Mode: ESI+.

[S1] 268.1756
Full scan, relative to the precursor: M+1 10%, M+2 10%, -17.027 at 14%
57.0707 61 C4H9+
59.0500 110 C3H7O+
73.0656 49 C4H9O+
87.0447 343 C4H7O2+
87.0811 37
89.0240 181 C3H5O3+
89.0604 999 C4H9O2+
90.0273 70
98.9847 36
101.0966 140 C6H13O+
103.0395 73 C4H7O3+
103.0759 89 C5H11O2+
107.0707 85 C4H11O3+
117.0550 244 C5H9O3+
117.0914 46 C6H13O2+
118.0584 126
131.0706 682 C6H11O3+
133.0862 489 C6H13O3+
145.1225 165 C8H17O2+
149.1176 136 C7H17O3+
165.1125 60 C7H17O4+
175.0969 180 C8H15O4+ (loss of C3H11NO2)
177.1124 175 C8H17O4+ (loss of C3H9NO2)
195.1231 134 C8H19O5+ (loss of C3H7NO)
223.1192 56 C9H19O6+ (loss of C2H7N)
239.1492 37
251.1493 64 C11H23O6+ (loss of NH3)
251.1857 179
Call: Likely formula C11H22O6 ([M+NH4]+, ion C11H26NO6+). Eluted at 0.9 min. Collision energy 27.5.

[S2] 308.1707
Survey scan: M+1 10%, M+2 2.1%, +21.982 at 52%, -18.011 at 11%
59.0499 41 C3H7O+
89.0603 31
97.0072 32
101.0601 54 C5H9O2+
114.0554 999 C5H8NO2+
132.0658 77 C5H10NO3+
151.0968 38
160.0970 64 C7H14NO3+
164.9207 64
232.1183 479 C10H18NO5+ (loss of C3H8O2)
Call: Ion formula C13H26NO7+; adduct and structure open. Eluted at 1.0 min. Collision energy 27.5.

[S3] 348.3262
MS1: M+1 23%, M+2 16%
130.1593 89 C8H20N+
164.9209 39
219.1747 999 C15H23O+
Call: Ion formula C23H42NO+; adduct and structure open. Eluted at 1.0 min. Collision energy 27.5.

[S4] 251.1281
57.0344 82 C3H5O+
57.0707 48 C4H9+
59.0500 999 C3H7O+
61.0656 34
80.9486 167
82.9456 94
83.0863 65 C6H11+
89.0605 80
97.0073 50
98.9848 284
101.0967 283 C6H13O+
117.0915 190 C6H13O2+
149.0236 281 C8H5O3+
153.0701 50 C12H9+ (loss of C2H10O4)
159.0419 52
177.0549 90 C10H9O3+ (loss of C4H10O)
177.1279 37
191.0703 40
209.0811 39
233.0361 54
233.1543 30
233.1904 43
251.1274 42 precursor
Call: Likely formula C14H18O4 ([M+H]+, ion C14H19O4+). Eluted at 1.3 min. Collision energy 27.5.

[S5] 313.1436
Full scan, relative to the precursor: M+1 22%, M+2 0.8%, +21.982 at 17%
59.0500 31
80.9486 46
91.0549 999 C7H7+
149.0237 319 C8H5O3+
159.0209 32
191.0706 41 C11H11O3+
209.0814 58 C11H13O4+
Call: Ion formula C19H21O4+; adduct and structure open. Possibly formed in the source. Eluted at 1.7 min. Collision energy 27.5.

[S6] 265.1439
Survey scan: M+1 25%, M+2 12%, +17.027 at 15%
57.0708 48 C4H9+
80.9485 260
82.9456 66
87.0448 56 C4H7O2+
97.0085 61
101.0602 31
128.9540 62
142.9382 38
149.0236 999 C8H5O3+
164.9212 34
166.9164 37
167.0343 56 C8H7O4+ (loss of C7H14)
191.0705 129 C11H11O3+ (loss of C4H10O)
209.0814 187 C11H13O4+ (loss of C4H8)
229.1956 32
Call: Likely formula C15H20O4 ([M+H]+, ion C15H21O4+). Eluted at 1.9 min. Collision energy 27.5.

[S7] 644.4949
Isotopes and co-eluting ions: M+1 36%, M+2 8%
87.0447 97 C4H7O2+
89.0604 999 C4H9O2+
107.0708 65 C4H11O3+
131.0707 40 C6H11O3+
133.0862 924 C6H13O3+
149.1176 157
177.1124 248 C8H17O4+
221.1392 39 C10H21O5+
459.2818 47 C20H43O11+
Call: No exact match. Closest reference: Polidocanol, CCCCCCCCCCCCOCCOCCOCCOCCOCCOCCOCCOCCOCCO ([M+NH4]+ 600.4681), shifted by +44.0262 (+C2H4O). Likely C32H66O11, observed as [M+NH4]+. Treat the relationship as a lead only. Eluted at 2.1 min. Collision energy 27.5.

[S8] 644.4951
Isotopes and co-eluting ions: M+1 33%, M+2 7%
57.0708 260 C4H9+
69.0707 65 C5H9+
71.0863 268 C5H11+
73.0656 92 C4H9O+
85.1019 165 C6H13+
89.0604 999 C4H9O2+
97.0088 156
107.0705 129 C4H11O3+
113.8773 66
117.0916 100 C6H13O2+
131.0704 84 C6H11O3+
133.0863 830 C6H13O3+
149.1175 229 C7H17O3+
149.9185 74
158.9644 79
177.1127 157 C8H17O4+
196.8709 78
208.8067 72
226.9518 138
249.2050 75
395.1011 79
472.0825 70
603.7320 77
Call: Likely formula C32H66O11 ([M+NH4]+, ion C32H70NO11+). Likely class: Organooxygen compounds. Eluted at 2.7 min. Collision energy 27.5.
Chance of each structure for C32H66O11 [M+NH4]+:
- 0.53 CCCCCCCCCCCCOCCOCCOCCOCCOCCOCCOCCOCCOCCOCCO
- 0.47 other

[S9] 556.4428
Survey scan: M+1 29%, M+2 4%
57.0708 175 C4H9+
66.0632 79
66.0647 598
68.0131 51
71.0863 194 C5H11+
80.9486 86
85.1019 162 C6H13+
89.0604 999 C4H9O2+
90.9773 99
93.1011 55
97.0075 190
99.0907 52
121.1227 59
121.8790 49
130.0863 53
133.0863 735 C6H13O3+
149.1176 193 C7H17O3+
158.9645 54
164.9215 55
169.1964 50 C12H25+
177.1125 134 C8H17O4+
216.9224 89
226.9520 108
280.0446 51
291.9684 54
294.8788 90
355.3999 51
464.1151 52
Call: Likely formula C28H58O9 ([M+NH4]+, ion C28H62NO9+). Eluted at 2.8 min. Collision energy 27.5.
Chance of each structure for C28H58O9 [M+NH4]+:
- 0.46 Octaethylene glycol monododecyl ether, CCCCCCCCCCCCOCCOCCOCCOCCOCCOCCOCCOCCO
- 0.12 CCCCCCOCCOCCOCCOCCOCCOCCOCCOCCOCCCCCC
- 0.42 other

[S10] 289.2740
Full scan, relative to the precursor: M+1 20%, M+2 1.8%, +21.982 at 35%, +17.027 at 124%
57.0708 875 C4H9+
69.0707 39
71.0863 813 C5H11+
80.9485 36
82.9456 31
85.1019 517 C6H13+
89.0604 224
90.9773 878
95.0862 38
97.0059 46
97.0087 50
99.1174 40 C7H15+
107.0708 247 C4H11O3+
109.1017 42 C8H13+
135.1172 47 C10H15+
154.0867 34
164.9204 57
167.1281 59
171.1381 34
191.1798 999 C14H23+ (loss of C3H14O3)
220.9346 154
Call: Likely formula C17H36O3 ([M+H]+, ion C17H37O3+). Eluted at 3.2 min. Collision energy 27.5.
Chance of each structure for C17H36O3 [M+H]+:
- 0.30 2-(2-tridecoxyethoxy)ethanol, CCCCCCCCCCCCCOCCOCCO
- 0.04 2-[2-(11-methyldodecoxy)ethoxy]ethanol, CC(C)CCCCCCCCCCOCCOCCO
- 0.66 other

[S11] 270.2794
57.0708 79 C4H9+
71.0864 247 C5H11+
80.9485 17
85.1018 16 C6H13+
86.0110 14
97.0068 42
99.0810 103 C6H11O+
117.0917 38
158.1542 265 C9H20NO+
184.1874 16
261.2397 15
270.2797 999 precursor
Call: Ion formula C17H36NO+; adduct and structure open. Eluted at 3.9 min. Collision energy 27.5.
Chance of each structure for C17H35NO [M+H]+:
- 0.19 N-octylnonanamide, CCCCCCCCNC(=O)CCCCCCCC
- 0.04 7-methyl-N-octyloctanamide, CCCCCCCCNC(=O)CCCCCC(C)C
- 0.77 other

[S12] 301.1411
57.0708 318 C4H9+
58.0660 37
96.9224 39
97.0084 36
107.0862 46 C8H11+
109.1018 61 C8H13+
121.0288 969 C7H5O2+
125.0965 347 C8H13O+
149.0964 35
164.9209 708
177.0914 999 C11H13O2+
187.0759 36
232.9081 74
243.1385 36
245.1178 230 C15H17O3+ (loss of CH5NaO)
301.1418 186 precursor
Call: Likely formula C16H22O4 ([M+Na]+, ion C16H22NaO4+). Another ion of the same compound would help confirm this. Eluted at 4.1 min. Collision energy 27.5.

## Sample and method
Organism or sample type: Homo sapiens
Instrument: Thermo Q Exactive Orbitrap
Treatment: adipogenic differentiation cocktail
Time: day 6
Method: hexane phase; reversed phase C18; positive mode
Extract: hexane phase
Strain: TERT-hWA
Material: Adipocyte spheroids
Study: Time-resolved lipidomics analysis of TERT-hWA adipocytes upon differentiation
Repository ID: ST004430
